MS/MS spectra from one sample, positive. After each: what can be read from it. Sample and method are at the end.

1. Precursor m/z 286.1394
70.0654, 6 <C4H8N+> / 100.0757, 14 <C5H10NO+ loss of C7H10N2O4> / 114.0550, 6 <C5H8NO2+ loss of C7H12N2O3> / 168.1135, 4 <C8H14N3O+ loss of C4H6O4> / 171.1494, 9 <C9H19N2O+ loss of C3HNO4>
185.0921, 100 <C8H13N2O3+ loss of C4H7NO2> / 189.0871, 3 / 240.1346, 3 / 286.1399, 27 <precursor>
-> Composition C12H20N3O5+; not identified further. Likely class: Carboxylic acids and derivatives. (p = 0.99). Retention 15 s.

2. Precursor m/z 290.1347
70.0655, 5 <C4H8N+> / 81.0338, 4 <C5H5O+> / 84.0807, 5 <C5H10N+> / 86.0602, 6 <C4H8NO+> / 87.0440, 5 <C4H7O2+>
97.0285, 3 <C5H5O2+ loss of C6H15N3O4> / 116.0705, 4 <C5H10NO2+ loss of C6H10N2O4> / 128.0710, 3 <C6H10NO2+ loss of C5H10N2O4> / 128.0818, 4 <C5H10N3O+ loss of C6H10O5> / 144.0654, 6 <C6H10NO3+ loss of C5H10N2O3>
146.0924, 21 <C5H12N3O2+ loss of C6H8O4> / 166.0611, 3 / 272.1252, 13 <C11H18N3O5+ loss of H2O> / 290.1345, 100 <precursor>
-> Formula C11H19N3O6 ([M+H]+), rings plus double bonds: 4. No structure assigned. Retention 18 s.

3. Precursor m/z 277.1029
84.0446, 51 <C4H6NO+ loss of C6H11NO6> / 84.0809, 100 <C5H10N+ loss of C5H7NO7> / 102.0551, 22 <C4H8NO2+ loss of C6H9NO5> / 113.0711, 9 <C5H9N2O+ loss of C5H8O6> / 130.0499, 36 <C5H8NO3+ loss of C5H9NO4>
130.0863, 41 <C6H12NO2+ loss of C4H5NO5> / 148.0605, 39 <C5H10NO4+ loss of C5H7NO3> / 161.0921, 48 <C6H13N2O3+ loss of C4H4O4> / 213.1237, 14 / 223.1436, 28
231.1339, 17 / 259.0926, 17 <C10H15N2O6+ loss of H2O> / 259.1290, 18 / 277.1018, 92 <precursor>
-> C10H17N2O7+; most likely C10H16N2O7 as [M+H]+. No structure assigned. Likely class: Carboxylic acids and derivatives. (p = 0.95). Retention 19 s.
Possible structures for C10H16N2O7 [M+H]+ (probability): .gamma.-Glutamyl-L-glutamic Acid, NC(CCC(=O)NC(CCC(=O)O)C(=O)O)C(=O)O, p=0.11; Glu-glu, NC(CCC(=O)O)C(=O)NC(CCC(=O)O)C(=O)O, p=0.06; not listed, p=0.83

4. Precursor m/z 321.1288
84.0808, 100 <C5H10N+> / 112.0757, 12 <C6H10NO+> / 114.0551, 18 <C5H8NO2+> / 130.0863, 64 <C6H12NO2+ loss of C6H9NO6> / 140.0709, 12 <C7H10NO2+ loss of C5H11NO6>
147.1129, 28 <C6H15N2O2+ loss of C6H6O6> / 158.0812, 58 <C7H12NO3+ loss of C5H9NO5> / 178.0707, 35 <C6H12NO5+ loss of C6H9NO3> / 184.0601, 13 <C8H10NO4+ loss of C4H11NO4> / 202.0707, 19 <C8H12NO5+ loss of C4H9NO3>
240.0874, 17 <C11H14NO5+ loss of CH7NO3> / 257.1128, 18 <C11H17N2O5+ loss of CH2O2 + H2O> / 303.1163, 26 / 321.1265, 43 <precursor>
-> C12H21N2O8+; most likely C12H20N2O8 as [M+H]+. No structure assigned. Likely class: Carboxylic acids and derivatives. (p = 0.94). Retention 20 s.
Possible structures for C12H20N2O8 [M+H]+ (probability): Mugineic acid, O=C(O)C(O)CCNC(C(=O)O)C(O)CN1CCC1C(=O)O, p=0.14; not listed, p=0.86

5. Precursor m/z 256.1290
83.0606, 7 <C4H7N2+ loss of C7H11NO4> / 84.0809, 4 / 86.0601, 4 <C4H8NO+ loss of C7H10N2O3> / 97.0760, 8 <C5H9N2+ loss of C6H9NO4> / 99.0915, 4
110.0712, 5 <C5H8N3+ loss of C6H10O4> / 114.0550, 35 <C5H8NO2+ loss of C6H10N2O2> / 126.0217, 4 / 126.0551, 4 / 127.0503, 5 <C5H7N2O2+ loss of C6H11NO2>
127.0864, 6 <C6H11N2O+ loss of C5H7NO3> / 155.0815, 100 <C7H11N2O2+ loss of C4H7NO2> / 196.0719, 12 <C8H10N3O3+ loss of C3H8O> / 256.1273, 29 <precursor>
-> Composition C11H18N3O4+; not identified further. Likely class: Carboxylic acids and derivatives. (p = 0.96). Retention 21 s.

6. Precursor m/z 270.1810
55.0547, 4 / 70.0653, 3 / 83.0606, 3 <C4H7N2+ loss of C9H17NO3> / 84.0806, 3 / 95.0603, 10 <C5H7N2+ loss of C8H17NO3>
110.0713, 62 <C5H8N3+ loss of C8H16O3> / 112.0868, 6 <C5H10N3+ loss of C8H14O3> / 156.0768, 21 <C6H10N3O2+ loss of C7H14O> / 224.1277, 3 / 224.1758, 37 <C12H22N3O+ loss of CH2O2>
270.1807, 100 <precursor>
-> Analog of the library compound (CCCCCC(CC)NC(Cc1cnc[nH]1)C(=O)O); mass difference +1.9793, +O -CH2. (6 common, 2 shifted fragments) Ion C13H24N3O3+, neutral C13H23N3O3. The link is tentative. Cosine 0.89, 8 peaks. Retention 29 s.

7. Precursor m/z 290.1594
60.0813, 25 <C3H10N+> / 83.0492, 4 <C5H7O+> / 84.0809, 11 / 85.0285, 96 <C4H5O2+> / 101.0597, 21 <C5H9O2+ loss of C8H15NO4>
111.0440, 52 <C6H7O2+ loss of C7H17NO4> / 129.0546, 29 <C6H9O3+ loss of C7H15NO3> / 144.0650, 4 / 144.1017, 13 <C7H14NO2+ loss of C6H10O4> / 146.0923, 8
147.0652, 17 / 213.0758, 33 <C10H13O5+ loss of C3H11NO> / 231.0861, 18 <C10H15O6+ loss of C3H9N> / 290.1596, 100 <precursor>
-> Lipid CAR 6:1;O2 (C13H23NO6, [M+H]+), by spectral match. Belongs to acylcarnitine. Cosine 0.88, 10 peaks. Retention 30 s.

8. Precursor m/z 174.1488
55.0547, 13 <C4H7+ loss of C5H13NO2> / 57.0703, 10 <C4H9+ loss of C5H11NO2> / 70.0654, 5 <C4H8N+ loss of C5H12O2> / 71.0606, 4 / 72.0811, 4 <C4H10N+ loss of C5H10O2>
74.0967, 17 <C4H12N+ loss of C5H8O2> / 83.0492, 5 <C5H7O+ loss of C4H13NO> / 86.0963, 4 <C5H12N+ loss of C4H8O2> / 87.0441, 4 <C4H7O2+ loss of C5H13N> / 100.0757, 33 <C5H10NO+ loss of C4H10O>
101.0597, 51 <C5H9O2+ loss of C4H11N> / 118.0860, 4 <C5H12NO2+ loss of C4H8> / 156.1382, 5 <C9H18NO+ loss of H2O> / 174.1488, 100 <precursor>
-> C9H20NO2+; most likely C9H19NO2 as [M+H]+. No structure assigned. (p = 0.95). Retention 30 s.

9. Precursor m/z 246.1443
70.0654, 3 <C4H8N+ loss of C6H12N2O4> / 72.0809, 3 <C4H10N+ loss of C6H10N2O4> / 84.0810, 6 <C5H10N+ loss of C5H10N2O4> / 86.0602, 7 <C4H8NO+ loss of C6H12N2O3> / 86.0964, 3 <C5H12N+ loss of C5H8N2O4>
87.0441, 7 <C4H7O2+ loss of C6H13N3O2> / 100.0757, 18 <C5H10NO+ loss of C5H10N2O3> / 101.0597, 26 <C5H9O2+ loss of C5H11N3O2> / 104.0704, 11 <C4H10NO2+ loss of C6H10N2O2> / 118.0863, 14 <C5H12NO2+ loss of C5H8N2O2>
131.0573, 3 / 200.1286, 17 / 229.1548, 3 / 246.1453, 100 <precursor>
-> Composition C10H20N3O4+; not identified further. (p = 0.97). Retention 31 s.

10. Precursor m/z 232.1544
60.0812, 11 <C3H10N+ loss of C8H12O4> / 74.0604, 8 / 84.0809, 5 / 85.0285, 100 <C4H5O2+ loss of C7H17NO2> / 114.0664, 6
173.0807, 19 <C8H13O4+ loss of C3H9N> / 232.1540, 36 <precursor>
-> Lipid CAR 4:0 (C11H22NO4, [M]+), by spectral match. The spectrum gives chain length, not branching or attachment site. Class: acylcarnitine. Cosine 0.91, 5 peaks. Retention 35 s.

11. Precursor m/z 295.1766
55.0548, 3 <C4H7+> / 70.0655, 3 <C4H8N+> / 72.0811, 12 <C4H10N+> / 97.0760, 2 <C5H9N2+ loss of C9H14N2O3> / 114.0663, 8 <C4H8N3O+ loss of C10H15NO2>
114.1027, 20 <C5H12N3+ loss of C9H11NO3> / 115.0867, 14 <C5H11N2O+ loss of C9H12N2O2> / 123.0441, 13 <C7H7O2+ loss of C7H16N4O> / 165.0551, 13 <C9H9O3+ loss of C5H14N4> / 235.1446, 20 <C13H19N2O2+ loss of CH4N2O>
236.1280, 49 <C13H18NO3+ loss of CH5N3> / 236.1493, 3 / 278.1498, 24 <C14H20N3O3+ loss of NH3> / 295.1761, 100 <precursor>
-> C14H23N4O3+; most likely C14H22N4O3 as [M+H]+. No structure assigned. (p = 0.85). Retention 38 s.
Possible structures for C14H22N4O3 [M+H]+ (probability): N=C(N)NCCCCNC(=O)CCc1cc(O)cc(O)c1 (in silico), p=0.17; not listed, p=0.83

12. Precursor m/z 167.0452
69.0702, 8 / 84.9598, 9 / 120.0808, 9 / 140.0343, 100 <C6H6NO3+ loss of HCN> / 167.0452, 83 <precursor>
-> C7H7N2O3+; most likely C7H6N2O3 as [M+H]+. No structure assigned. Likely class: Pyridines and derivatives. (p = 0.98). Retention 40 s.

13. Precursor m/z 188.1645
55.0547, 13 <C4H7+ loss of C6H15NO2> / 71.0858, 2 <C5H11+ loss of C5H11NO2> / 75.0530, 1 / 83.0492, 7 <C5H7O+ loss of C5H15NO> / 85.9195, 2
86.0603, 2 <C4H8NO+ loss of C6H14O> / 88.1120, 17 <C5H14N+ loss of C5H8O2> / 100.0757, 25 <C5H10NO+ loss of C5H12O> / 101.0597, 33 <C5H9O2+ loss of C5H13N> / 121.9584, 2
146.0597, 8 / 170.1538, 8 <C10H20NO+ loss of H2O> / 178.8589, 2 / 188.1644, 100 <precursor>
-> C10H22NO2+; most likely C10H21NO2 as [M+H]+. No structure assigned. (p = 0.97). Retention 83 s.

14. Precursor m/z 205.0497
60.0447, 5 / 91.0544, 8 <C7H7+ loss of C4H2O4> / 112.9360, 6 / 115.0544, 13 <C9H7+ loss of C2H2O4> / 121.0647, 13 <C8H9O+ loss of C3O3>
133.0646, 11 <C9H9O+ loss of C2O3> / 161.0601, 100 <C10H9O2+ loss of CO2> / 175.0766, 26 / 187.0391, 41 <C11H7O3+ loss of H2O> / 187.0758, 8
-> C11H9O4+; most likely C11H8O4 as [M+H]+. No structure assigned. Likely class: Naphthalenes. (p = 0.93). Retention 127 s.

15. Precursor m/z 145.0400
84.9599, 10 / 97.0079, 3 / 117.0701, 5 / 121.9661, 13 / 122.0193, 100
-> Unassigned. Retention 133 s.

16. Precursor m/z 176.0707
120.0809, 11 <C8H10N+ loss of C2O2> / 130.0653, 100 <C9H8N+ loss of CH2O2> / 132.0443, 10 <C8H6NO+ loss of C2H4O> / 148.0759, 29 <C9H10NO+ loss of CO> / 158.0603, 38 <C10H8NO+ loss of H2O>
176.0703, 18 <precursor>
-> C10H10NO2+; most likely C10H9NO2 as [M+H]+. No structure assigned. (p = 0.94). Retention 135 s.

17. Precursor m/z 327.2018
89.0598, 100 <C4H9O2+ (*CCOCCO)> / 89.1065, 6 / 133.0863, 48 <C6H13O3+ (*CCOCCOCCO)> / 291.1415, 7
-> Best structure, with high confidence: heptaethylene glycol, OCCOCCOCCOCCOCCOCCOCCO (C14H30O8, [M+H]+). (p = 0.96). Retention 136 s.
Possible structures for C14H30O8 [M+H]+ (probability): heptaethylene glycol, OCCOCCOCCOCCOCCOCCOCCO, p=0.96; not listed, p=0.04

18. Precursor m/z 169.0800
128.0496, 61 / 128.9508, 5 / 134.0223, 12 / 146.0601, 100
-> Not annotated. Retention 144 s.

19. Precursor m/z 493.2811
84.0811, 28 <C5H10N+> / 98.0965, 48 <C6H12N+> / 100.0757, 41 <C5H10NO+> / 112.1122, 21 <C7H14N+> / 129.1385, 12 <C7H17N2+>
155.1180, 38 <C8H15N2O+> / 169.1338, 20 <C9H17N2O+> / 214.1918, 19 <C11H24N3O+> / 229.2027, 12 <C11H25N4O+> / 251.0704, 44 <C16H11O3+>
265.0860, 28 <C17H13O3+> / 322.1441, 11 <C20H20NO3+ loss of C8H17N3O> / 348.1226, 16 <C21H18NO4+ loss of C7H19N3> / 493.2811, 100 <precursor>
-> C28H37N4O4+; most likely C28H36N4O4 as [M+H]+. No structure assigned. (p = 0.99). Retention 147 s.
Possible structures for C28H36N4O4 [M+H]+ (probability): O=C1C2c3cc(ccc3OC2c2ccc(O)cc2)C2CC(O)=NCCCN1CCCCNCCCN2, p=0.28; O=C1CC2NCCCNCCCCN(CCCN1)C(=O)C=Cc1ccc(O)c(c1)Oc1ccc2cc1, p=0.17; O=C1CC2NCCCCNCCCN(CCCN1)C(=O)C1c3cc2ccc3OC1c1ccc(O)cc1, p=0.05; O=C1CC2NCCCNCCCCN(CCCN1)C(=O)C1c3c(cccc32)OC1c1ccc(O)cc1, p=0.04; not listed, p=0.46

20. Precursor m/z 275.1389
84.0809, 41 <C5H10N+ loss of C10H9NO3> / 100.0021, 4 / 101.0598, 17 <C5H9O2+ loss of C10H10N2O> / 112.0758, 100 <C6H10NO+ loss of C9H9NO2> / 130.0864, 62 <C6H12NO2+ loss of C9H7NO>
140.0707, 82 <C7H10NO2+ loss of C8H9NO> / 175.0867, 6 <C10H11N2O+ loss of C5H8O2> / 210.8096, 4 / 226.9024, 4 / 239.1181, 4
257.1287, 38 <C15H17N2O2+ loss of H2O> / 270.1802, 4 / 275.1395, 23 <precursor>
-> C15H19N2O3+; most likely C15H18N2O3 as [M+H]+. No structure assigned. (p = 0.96). Retention 149 s.
Possible structures for C15H18N2O3 [M+H]+ (probability): O=C(O)CCCCNCC(=O)c1c[nH]c2ccccc12 (in silico), p=0.10; not listed, p=0.90

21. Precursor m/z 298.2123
83.0604, 2 <C4H7N2+> / 84.0810, 6 <C5H10N+> / 95.0605, 11 <C5H7N2+> / 110.0712, 60 <C5H8N3+ loss of C10H20O3> / 112.0867, 5 <C5H10N3+ loss of C10H18O3>
156.0768, 28 <C6H10N3O2+ loss of C9H18O> / 193.7660, 2 / 218.1541, 24 <C14H20NO+ loss of CH8N2O2> / 252.2074, 30 <C14H26N3O+ loss of CH2O2> / 298.2121, 100 <precursor>
-> C15H28N3O3+; most likely C15H27N3O3 as [M+H]+. No structure assigned. Likely class: Carboxylic acids and derivatives. (p = 0.74). Retention 150 s.

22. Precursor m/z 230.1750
55.0546, 9 <C4H7+ loss of C8H17NO3> / 58.9246, 5 / 70.0656, 8 <C4H8N+ loss of C8H16O3> / 83.0489, 6 <C5H7O+ loss of C7H17NO2> / 83.0856, 8 <C6H11+ loss of C6H13NO3>
100.0756, 48 <C5H10NO+ loss of C7H14O2> / 101.0597, 29 <C5H9O2+ loss of C7H15NO> / 130.1226, 31 <C7H16NO+ loss of C5H8O2> / 155.1182, 12 / 175.0975, 8
212.1638, 100 <C12H22NO2+ loss of H2O> / 230.1745, 59 <precursor>
-> Composition C12H24NO3+; not identified further. (p = 1.00). Retention 154 s.

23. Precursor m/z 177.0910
81.0699, 17 <C6H9+ loss of C5H4O2> / 91.0543, 24 <C7H7+ loss of C4H6O2> / 93.0701, 25 <C7H9+ loss of C4H4O2> / 105.0701, 11 <C8H9+ loss of C3H4O2> / 107.0855, 19 <C8H11+ loss of C3H2O2>
117.0336, 18 <C8H5O+ loss of C3H8O> / 117.0698, 84 <C9H9+ loss of C2H4O2> / 121.1012, 27 <C9H13+ loss of C2O2> / 131.0856, 88 <C10H11+ loss of CH2O2> / 135.0807, 10 <C9H11O+ loss of C2H2O>
145.0282, 40 / 149.0960, 26 <C10H13O+ loss of CO> / 159.0807, 17 <C11H11O+ loss of H2O> / 177.0910, 100 <precursor>
-> Composition C11H13O2+; not identified further. (p = 1.00). Retention 154 s.

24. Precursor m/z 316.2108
60.0812, 9 <C3H10N+> / 67.0544, 4 <C5H7+> / 85.0286, 25 <C4H5O2+> / 86.0963, 5 <C5H12N+> / 109.1012, 100 <C8H13+>
137.0959, 7 <C9H13O+ loss of C7H17NO4> / 150.1989, 4 / 155.1075, 9 <C9H15O2+ loss of C7H15NO3> / 226.7793, 5 / 316.2123, 56 <precursor>
-> Composition C16H30NO5+; not identified further. Likely class: Fatty Acyls. (p = 1.00). Retention 158 s.

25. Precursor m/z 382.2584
53.0456, 2 / 91.0545, 5 <C7H7+> / 94.0648, 4 <C6H8N+> / 105.0699, 3 <C8H9+> / 169.1599, 3
206.2345, 3 / 230.1751, 4 <C12H24NO3+ loss of C9H12O2> / 244.1900, 4 <C13H26NO3+ loss of C8H10O2> / 329.1005, 3 / 346.2393, 4
364.2491, 12 <C21H34NO4+ loss of H2O> / 382.2593, 100 <precursor>
-> C21H36NO5+; most likely C21H35NO5 as [M+H]+. No structure assigned. (p = 0.89). Retention 161 s.

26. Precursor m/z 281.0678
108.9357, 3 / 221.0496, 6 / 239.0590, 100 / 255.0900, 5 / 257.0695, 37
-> Unknown. Retention 165 s.

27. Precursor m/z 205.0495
52.0246, 1 / 86.1170, 1 / 146.0603, 2 / 163.0390, 14 <C9H7O3+ loss of C2H2O> / 177.0546, 12 <C10H9O3+ loss of CO>
188.0705, 5 / 205.0496, 100 <precursor>
-> Composition C11H9O4+; not identified further. (p = 0.94). Retention 167 s.

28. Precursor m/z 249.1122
128.0619, 4 <C10H8+•> / 129.0698, 10 <C10H9+ loss of C4H8O4> / 131.0855, 14 <C10H11+ loss of C4H6O4> / 157.0649, 7 <C11H9O+ loss of C3H8O3> / 159.0805, 27 <C11H11O+ loss of C3H6O3>
161.0958, 9 <C11H13O+ loss of C3H4O3> / 171.0803, 7 <C12H11O+ loss of C2H6O3> / 187.0754, 22 <C12H11O2+ loss of C2H6O2> / 189.0910, 14 <C12H13O2+ loss of C2H4O2> / 204.0780, 14 <C12H12O3+•>
216.0780, 4 <C13H12O3+•> / 221.1165, 4 <C13H17O3+ loss of CO> / 231.1013, 7 <C14H15O3+ loss of H2O> / 249.1120, 100 <precursor>
-> Composition C14H17O4+; not identified further. (p = 1.00). Retention 177 s.

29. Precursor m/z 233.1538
81.0702, 11 <C6H9+ loss of C9H12O2> / 135.0806, 38 <C9H11O+ loss of C6H10O> / 145.0649, 28 <C10H9O+ loss of C5H12O> / 145.1015, 27 <C11H13+ loss of C4H8O2> / 149.0960, 15 <C10H13O+ loss of C5H8O>
159.0802, 12 <C11H11O+ loss of C4H10O> / 173.0963, 35 <C12H13O+ loss of C3H8O> / 173.1329, 35 <C13H17+ loss of C2H4O2> / 187.0877, 10 / 187.1485, 11 <C14H19+ loss of CH2O2>
191.1431, 10 <C13H19O+ loss of C2H2O> / 201.0912, 37 / 215.1431, 37 <C15H19O+ loss of H2O> / 233.1530, 100 <precursor>
-> Composition C15H21O2+; not identified further. (p = 0.99). Retention 177 s.

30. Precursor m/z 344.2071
60.0813, 25 <C3H10N+> / 85.0285, 80 <C4H5O2+> / 91.0542, 10 <C7H7+> / 95.0853, 3 <C7H11+> / 119.0855, 68 <C9H11+>
137.0961, 40 <C9H13O+> / 144.1020, 9 <C7H14NO2+> / 147.0804, 48 <C10H11O+ loss of C7H19NO5> / 165.0911, 43 <C10H13O2+ loss of C7H17NO4> / 183.1014, 9 <C10H15O3+ loss of C7H15NO3>
239.1272, 8 <C13H19O4+ loss of C4H11NO2> / 267.1224, 13 <C14H19O5+ loss of C3H11NO> / 297.0760, 3 / 344.2069, 100 <precursor>
-> acylcarnitine; CAR 10:2;O2; C17H29NO6; [M+H]+. Retention 178 s.

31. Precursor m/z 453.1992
51.9417, 3 / 70.0653, 3 <C4H8N+> / 71.0180, 3 / 86.0967, 6 <C5H12N+> / 91.9118, 4
100.0757, 6 <C5H10NO+> / 108.0918, 4 / 146.0813, 18 <C6H12NO3+> / 147.0852, 4 / 191.0405, 4
281.3324, 4 / 343.3550, 4 / 453.1991, 100 <precursor>
-> C23H30N2NaO6+; most likely C23H30N2O6 as [M+Na]+. No structure assigned. Likely class: Phenols. This ion alone may not settle the call. (p = 0.91). Retention 180 s.

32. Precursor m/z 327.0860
109.9359, 4 / 123.0439, 7 <C7H7O2+> / 162.0580, 6 / 184.0562, 5 / 196.7784, 5
208.8253, 5 / 243.0652, 19 <C14H11O4+ loss of C4H4O2> / 267.0656, 19 <C16H11O4+ loss of C2H4O2> / 285.0751, 75 <C16H13O5+ loss of C2H2O> / 288.8569, 5
327.0858, 100 <precursor>
-> Composition C18H15O6+; not identified further. (p = 0.99). Retention 181 s.

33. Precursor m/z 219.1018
129.0698, 23 <C10H9+ loss of C3H6O3> / 131.0856, 24 <C10H11+ loss of C3H4O3> / 141.0699, 11 <C11H9+ loss of C2H6O3> / 157.0649, 12 <C11H9O+ loss of C2H6O2> / 159.0804, 23 <C11H11O+ loss of C2H4O2>
159.1166, 33 / 169.0651, 9 <C12H9O+ loss of CH6O2> / 174.0678, 38 <C11H10O2+•> / 175.0752, 12 <C11H11O2+ loss of C2H4O> / 183.1169, 7
189.0912, 92 <C12H13O2+ loss of CH2O> / 201.0906, 40 <C13H13O2+ loss of H2O> / 201.1268, 12 / 219.1014, 100 <precursor>
-> Composition C13H15O3+; not identified further. (p = 1.00). Retention 182 s.

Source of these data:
Sample origin: Mus musculus
MS platform: Q Exactive
Strain: C57BL/6N
Latitude and longitude as deposited: 40.10 N, 107.25 W
Material: feces
Social defeat: SHC
Treatment: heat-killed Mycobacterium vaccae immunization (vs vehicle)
Setting: normal light:dark cycle
Time: day 62
Method: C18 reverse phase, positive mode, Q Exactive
Data set: ONR Primary - Stool
